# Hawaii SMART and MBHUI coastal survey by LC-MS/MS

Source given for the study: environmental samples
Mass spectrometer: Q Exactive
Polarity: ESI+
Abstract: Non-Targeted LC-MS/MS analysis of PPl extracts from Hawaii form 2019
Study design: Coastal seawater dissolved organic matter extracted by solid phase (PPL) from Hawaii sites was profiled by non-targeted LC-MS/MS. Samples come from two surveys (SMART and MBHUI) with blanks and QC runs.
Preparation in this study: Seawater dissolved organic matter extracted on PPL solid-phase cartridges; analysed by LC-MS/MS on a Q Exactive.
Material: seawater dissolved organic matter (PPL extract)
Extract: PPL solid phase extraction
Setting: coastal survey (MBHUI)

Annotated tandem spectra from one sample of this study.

Spectrum(spectrum_id=1, precursor_charge="1+", selected_ion_mz=252.2168, rt_s=275, m_z=[80.9486,99.0809,117.0913,118.0945,131.1069,175.1336,189.1486,207.1390,207.1591,210.9527,252.2182], i=[3.49,3.01,23.73,14.87,100.00,3.27,6.82,5.91,76.42,3.27,7.00], ann=["","","C6H13O2+","","C7H15O2+","","C10H21O3+","","C10H23O4+","","C12H30NO4+ (precursor)"])
Assignment: C12H30NO4+; most likely C12H26O4 as [M+NH4]+. No structure assigned. Estimated probability 0.92.

Spectrum(spectrum_id=2, precursor_charge="1+", selected_ion_mz=325.2220, rt_s=275, m_z=[85.0652,87.0446,89.0603,101.0601,103.0758,117.0913,133.0861,147.1018,161.1172,191.1281], i=[3.40,10.89,98.83,6.35,100.00,28.98,40.33,18.80,3.74,5.71], ann=["","C4H7O2+","C4H9O2+","C5H9O2+","C5H11O2+","C6H13O2+","C6H13O3+","C7H15O3+","","C9H19O4+"])
Assignment: Composition C15H33O7+; not identified further. Estimated probability 0.98.

Spectrum(spectrum_id=3, precursor_charge="1+", selected_ion_mz=342.2484, rt_s=276, m_z=[87.0447,89.0602,103.0758,117.0913,133.0860,147.1016,161.1172,191.1279,209.1383,267.1804,325.2220], i=[4.29,49.10,100.00,38.01,24.85,19.95,11.97,4.71,3.19,4.35,15.67], ann=["C4H7O2+","C4H9O2+","C5H11O2+","C6H13O2+","C6H13O3+","C7H15O3+","C8H17O3+","","","C12H27O6+","C15H33O7+"])
Assignment: C15H36NO7+; most likely C15H32O7 as [M+NH4]+. No structure assigned. Estimated probability 0.90.

Spectrum(spectrum_id=4, precursor_charge="1+", selected_ion_mz=295.2113, rt_s=277, m_z=[87.0810,89.0603,90.9771,101.0601,103.0758,115.0756,117.0913,161.1171,179.1277,295.2123], i=[3.05,3.07,3.47,11.88,100.00,5.58,27.83,17.82,3.97,3.67], ann=["","","","C5H9O2+","C5H11O2+","C6H11O2+","C6H13O2+","C8H17O3+","","C14H31O6+ (precursor)"])
Assignment: C14H31O6+; most likely C14H30O6 as [M+H]+. No structure assigned. Class: Organooxygen compounds. Estimated probability 0.99.
Chance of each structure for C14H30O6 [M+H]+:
- 0.14 CC(O)COC(C)COC(C)COC(C)COCCO (in silico)
- 0.03 CC(O)COCC(C)OCCOC(C)COCC(C)O
- 0.83 something else

Spectrum(spectrum_id=5, precursor_charge="1+", selected_ion_mz=207.1590, rt_s=277, m_z=[80.9483,81.0705,89.0603,105.0703,117.0914,119.0858,131.1068,147.0809,147.1171,149.0963,161.0965,189.0911], i=[3.42,4.21,4.30,4.15,11.90,4.14,100.00,3.44,3.22,4.59,4.04,3.97], ann=["","C6H9+","C4H9O2+","C8H9+","C6H13O2+","C9H11+","C7H15O2+","","","","",""])
Assignment: C10H23O4+; most likely C10H22O4 as [M+H]+. No structure assigned. Estimated probability 0.98.
Chance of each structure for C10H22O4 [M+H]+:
- 0.16 COCC(C)OCC(C)OCC(C)O
- 0.04 3-[3-(3-methoxypropoxy)propoxy]propan-1-ol, COCCCOCCCOCCCO
- 0.80 something else

Spectrum(spectrum_id=6, precursor_charge="1+", selected_ion_mz=251.1851, rt_s=278, m_z=[89.0603,99.0808,103.0758,117.0913,131.1067,135.1016,175.1330,193.1436,233.1172,251.1850], i=[20.65,4.34,8.58,100.00,4.32,6.33,10.93,3.63,3.24,15.44], ann=["C4H9O2+","C6H11O+","C5H11O2+","C6H13O2+","C7H15O2+","C6H15O3+","C9H19O3+","","","C12H27O5+ (precursor)"])
Assignment: C12H27O5+; most likely C12H26O5 as [M+H]+. No structure assigned. Class: Organooxygen compounds. Estimated probability 0.94.
Chance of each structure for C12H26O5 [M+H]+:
- 0.29 CC(O)COCC(C)OC(C)COCC(C)O
- 0.18 Tetrapropylene glycol, CC(O)COC(C)COC(C)COC(C)CO
- 0.17 CC(O)COC(C)COCC(C)OCC(C)O
- 0.09 1-[2-[2-(2-hydroxypropoxy)propoxy]propoxy]propan-2-ol, CC(O)COCC(C)OCC(C)OCC(C)O
- 0.09 3-[3-[3-(3-hydroxypropoxy)propoxy]propoxy]propan-1-ol, OCCCOCCCOCCCOCCCO
- 0.18 something else

Spectrum(spectrum_id=7, precursor_charge="1+", selected_ion_mz=369.2481, rt_s=279, m_z=[87.0446,89.0602,101.0603,103.0757,133.0860,147.1016,177.1126,191.1283], i=[10.39,100.00,6.96,20.72,43.73,16.76,5.18,4.77], ann=["C4H7O2+","C4H9O2+","C5H9O2+","C5H11O2+","C6H13O3+","C7H15O3+","C8H17O4+","C9H19O4+"])
Assignment: C17H37O8+; most likely C17H36O8 as [M+H]+. No structure assigned. Estimated probability 0.95.

Spectrum(spectrum_id=8, precursor_charge="1+", selected_ion_mz=608.3850, rt_s=280, m_z=[87.0446,89.0602,131.0703,133.0860,177.1122,591.3584], i=[14.15,100.00,4.55,63.87,14.04,3.85], ann=["C4H7O2+","C4H9O2+","","C6H13O3+","C8H17O4+",""])
Assignment: C26H54O14, [M+NH4]+: HO-PEG13-OH or an isomer (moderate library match). O(CCOCCOCCOCCOCCOCCO)CCOCCOCCOCCOCCOCCOCCO

Spectrum(spectrum_id=9, precursor_charge="1+", selected_ion_mz=325.2219, rt_s=281, m_z=[87.0445,89.0602,103.0758,117.0913,133.0860,147.1016,161.1170], i=[6.84,61.04,100.00,44.92,24.34,12.19,5.29], ann=["C4H7O2+","C4H9O2+","C5H11O2+","C6H13O2+","C6H13O3+","C7H15O3+","C8H17O3+"])
Assignment: C15H33O7+; most likely C15H32O7 as [M+H]+. No structure assigned. Class: Organooxygen compounds. Estimated probability 0.93.

Spectrum(spectrum_id=10, precursor_charge="1+", selected_ion_mz=430.3009, rt_s=281, m_z=[87.0446,89.0603,101.0602,103.0758,133.0860,147.1016,177.1122,191.1279,355.2316,413.2747], i=[10.45,100.00,6.96,20.78,53.08,18.55,8.22,7.65,3.12,5.82], ann=["C4H7O2+","C4H9O2+","C5H9O2+","C5H11O2+","C6H13O3+","C7H15O3+","C8H17O4+","C9H19O4+","","C19H41O9+"])
Assignment: C19H44NO9+; most likely C19H40O9 as [M+NH4]+. No structure assigned. Estimated probability 0.98.

Spectrum(spectrum_id=11, precursor_charge="1+", selected_ion_mz=298.2223, rt_s=283, m_z=[87.0445,87.0810,89.0602,103.0758,117.0912,131.1068,133.0861,147.1016,161.1172,175.1330,177.1120,195.1228,239.1491,281.1960,298.2231], i=[3.43,18.30,100.00,99.66,52.64,24.15,39.89,30.74,13.37,6.60,9.67,4.04,7.54,40.04,4.04], ann=["","C5H11O+","C4H9O2+","C5H11O2+","C6H13O2+","C7H15O2+","C6H13O3+","C7H15O3+","C8H17O3+","","","C8H19O5+","C10H23O6+","C13H29O6+","C13H32NO6+ (precursor)"])
Assignment: C13H32NO6+; most likely C13H28O6 as [M+NH4]+. No structure assigned. Estimated probability 0.95.
Chance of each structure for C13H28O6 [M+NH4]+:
- 0.09 OCCCOCCCOCCCOCCOCCO (in silico)
- 0.03 OCCCOCC(COCCCO)COCCCO
- 0.03 COCCOCCCOCCOCCOCCOC (in silico)
- 0.03 OCCCOCCCOCCOCCOCCCO (in silico)
- 0.82 something else

Spectrum(spectrum_id=12, precursor_charge="1+", selected_ion_mz=251.1852, rt_s=284, m_z=[87.0810,89.0602,103.0758,117.0913,131.1069,133.0860,135.1018,147.1016,175.1329,251.1855], i=[17.74,45.68,12.39,100.00,12.67,11.37,3.85,4.75,8.65,7.40], ann=["C5H11O+","C4H9O2+","C5H11O2+","C6H13O2+","C7H15O2+","C6H13O3+","","C7H15O3+","C9H19O3+","C12H27O5+ (precursor)"])
Assignment: C12H27O5+; most likely C12H26O5 as [M+H]+. No structure assigned. Class: Organooxygen compounds. Estimated probability 0.92.

Spectrum(spectrum_id=13, precursor_charge="1+", selected_ion_mz=295.2114, rt_s=284, m_z=[101.0602,103.0758,115.0756,117.0914,161.1173,295.2110], i=[9.40,100.00,3.56,22.40,16.02,3.86], ann=["C5H9O2+","C5H11O2+","","C6H13O2+","C8H17O3+","C14H31O6+ (precursor)"])
Assignment: C14H31O6+; most likely C14H30O6 as [M+H]+. No structure assigned. Estimated probability 0.99.
Chance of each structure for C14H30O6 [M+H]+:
- 0.14 CC(O)COC(C)COC(C)COC(C)COCCO (in silico)
- 0.03 CC(O)COCC(C)OCCOC(C)COCC(C)O
- 0.83 something else

Spectrum(spectrum_id=14, precursor_charge="1+", selected_ion_mz=386.2747, rt_s=285, m_z=[87.0446,89.0602,101.0602,103.0758,117.0913,133.0860,147.1016,161.1174,177.1122,191.1278,205.1435,311.2063,369.2486], i=[8.42,100.00,6.11,38.67,6.84,50.88,28.27,3.48,8.38,7.54,3.56,3.20,12.07], ann=["C4H7O2+","C4H9O2+","C5H9O2+","C5H11O2+","C6H13O2+","C6H13O3+","C7H15O3+","","C8H17O4+","C9H19O4+","","","C17H37O8+"])
Assignment: C17H40NO8+; most likely C17H36O8 as [M+NH4]+. No structure assigned. Class: Organooxygen compounds. Estimated probability 0.97.

Spectrum(spectrum_id=15, precursor_charge="1+", selected_ion_mz=652.4113, rt_s=286, m_z=[87.0446,89.0603,131.0704,133.0860,175.0968,177.1122], i=[15.86,100.00,4.34,61.62,3.16,12.83], ann=["C4H7O2+","C4H9O2+","C6H11O3+","C6H13O3+","C8H15O4+","C8H17O4+"])
Assignment: Formula C28H58O15, ion [M+NH4]+. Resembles HO-PEG14-OH (OCCOCCOCCOCCOCCOCCOCCOCCOCCOCCOCCOCCOCCOCCO) but not peak for peak; possibly an isomer.

Spectrum(spectrum_id=16, precursor_charge="1+", selected_ion_mz=369.2483, rt_s=287, m_z=[87.0447,89.0602,101.0603,103.0757,117.0915,131.0710,133.0860,147.1019,177.1127], i=[23.96,100.00,4.66,23.91,5.82,3.11,39.62,12.43,5.40], ann=["C4H7O2+","C4H9O2+","C5H9O2+","C5H11O2+","C6H13O2+","","C6H13O3+","C7H15O3+","C8H17O4+"])
Assignment: C17H37O8+; most likely C17H36O8 as [M+H]+. No structure assigned. Estimated probability 0.95.

Spectrum(spectrum_id=17, precursor_charge="1+", selected_ion_mz=430.3011, rt_s=287, m_z=[87.0446,89.0602,101.0601,103.0758,133.0860,147.1016,177.1122,191.1279,413.2747], i=[9.77,100.00,6.96,20.32,54.00,20.90,7.73,9.59,7.03], ann=["C4H7O2+","C4H9O2+","C5H9O2+","C5H11O2+","C6H13O3+","C7H15O3+","C8H17O4+","C9H19O4+","C19H41O9+"])
Assignment: C19H44NO9+; most likely C19H40O9 as [M+NH4]+. No structure assigned. Class: Organooxygen compounds. Estimated probability 0.98.

Spectrum(spectrum_id=18, precursor_charge="1+", selected_ion_mz=325.2220, rt_s=288, m_z=[85.0653,87.0448,87.0811,89.0602,101.0602,103.0758,117.0912,131.1069,133.0861,147.1017,161.1174,163.1117,177.1124,307.1545,307.1899], i=[4.46,7.09,7.71,88.72,7.13,100.00,59.57,7.65,35.23,12.93,5.51,3.82,4.13,6.19,5.53], ann=["C5H9O+","C4H7O2+","C5H11O+","C4H9O2+","C5H9O2+","C5H11O2+","C6H13O2+","C7H15O2+","C6H13O3+","C7H15O3+","C8H17O3+","","C8H17O4+","",""])
Assignment: Composition C15H33O7+; not identified further. Estimated probability 0.98.

Spectrum(spectrum_id=19, precursor_charge="1+", selected_ion_mz=342.2486, rt_s=289, m_z=[87.0447,87.0810,89.0603,103.0758,117.0913,131.1068,133.0860,147.1016,161.1173,177.1121,191.1281,195.1229,239.1493,283.1749,325.2222], i=[7.32,14.12,90.92,100.00,65.38,12.09,56.01,21.13,15.61,11.38,4.59,3.09,3.85,7.78,25.27], ann=["C4H7O2+","C5H11O+","C4H9O2+","C5H11O2+","C6H13O2+","C7H15O2+","C6H13O3+","C7H15O3+","C8H17O3+","C8H17O4+","","","","","C15H33O7+"])
Assignment: C15H36NO7+; most likely C15H32O7 as [M+NH4]+. No structure assigned. Estimated probability 0.95.
Chance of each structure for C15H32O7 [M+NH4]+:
- 0.06 OCCCOCCCOCCCOCCOCCOCCO (in silico)
- 0.04 CC(O)COC(C)COC(C)COCCOCCOCCO (in silico)
- 0.04 CC(CO)OCC(C)OCC(C)OCCOCCOCCO (in silico)
- 0.86 something else

Spectrum(spectrum_id=20, precursor_charge="1+", selected_ion_mz=356.2642, rt_s=289, m_z=[87.0446,87.0809,89.0602,101.0602,103.0758,114.0915,115.0756,117.0551,117.0913,133.0861,147.1015,161.1172,165.1124,205.1433,219.1591,220.9345,223.1540,263.1858,281.1958,339.2376], i=[10.46,3.23,73.93,19.04,100.00,3.97,4.15,5.62,17.25,4.37,36.72,25.93,3.49,13.05,5.96,3.39,11.00,4.15,11.66,34.40], ann=["C4H7O2+","","C4H9O2+","C5H9O2+","C5H11O2+","","C6H11O2+","C5H9O3+","C6H13O2+","C6H13O3+","C7H15O3+","C8H17O3+","","","","","C10H23O5+","C13H27O5+","C13H29O6+",""])
Assignment: C16H38NO7+; most likely C16H34O7 as [M+NH4]+. No structure assigned. Estimated probability 0.98.
Chance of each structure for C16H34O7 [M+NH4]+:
- 0.07 OCCCOCCCOCCCOCCCOCCOCCO (in silico)
- 0.04 CC(O)COC(C)COC(C)COC(C)COCCOCCO
- 0.89 something else

Spectrum(spectrum_id=21, precursor_charge="1+", selected_ion_mz=251.1852, rt_s=290, m_z=[87.0810,89.0602,103.0757,117.0913,131.1067,133.0860,147.1015,175.1331,209.1380,251.1857], i=[23.55,42.92,10.73,100.00,17.97,6.56,5.40,6.92,3.20,6.09], ann=["C5H11O+","C4H9O2+","C5H11O2+","C6H13O2+","C7H15O2+","C6H13O3+","C7H15O3+","C9H19O3+","","C12H27O5+ (precursor)"])
Assignment: C12H27O5+; most likely C12H26O5 as [M+H]+. No structure assigned. Class: Organooxygen compounds. Estimated probability 0.99.
Chance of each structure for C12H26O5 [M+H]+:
- 0.25 3-[2-[2-(2-propoxyethoxy)ethoxy]ethoxy]propan-1-ol, CCCOCCOCCOCCOCCCO
- 0.10 1-(2-methoxyethoxy)-3-[3-(2-methoxyethoxy)propoxy]propane, COCCOCCCOCCCOCCOC
- 0.04 1-[2-[2-[2-(2-methoxyethoxy)ethoxy]ethoxy]ethoxy]propane, CCCOCCOCCOCCOCCOC
- 0.61 something else

Spectrum(spectrum_id=22, precursor_charge="1+", selected_ion_mz=339.2377, rt_s=290, m_z=[85.0653,87.0446,89.0603,101.0602,103.0758,117.0914,147.1015,161.1173,205.1439,223.1543,281.1961,303.1601,339.2393], i=[3.44,8.65,100.00,21.25,93.90,11.58,35.60,13.87,6.52,4.77,3.29,3.03,4.00], ann=["","C4H7O2+","C4H9O2+","C5H9O2+","C5H11O2+","C6H13O2+","C7H15O3+","C8H17O3+","C10H21O4+","C10H23O5+","","","C16H35O7+ (precursor)"])
Assignment: C16H35O7+; most likely C16H34O7 as [M+H]+. No structure assigned. Estimated probability 0.96.
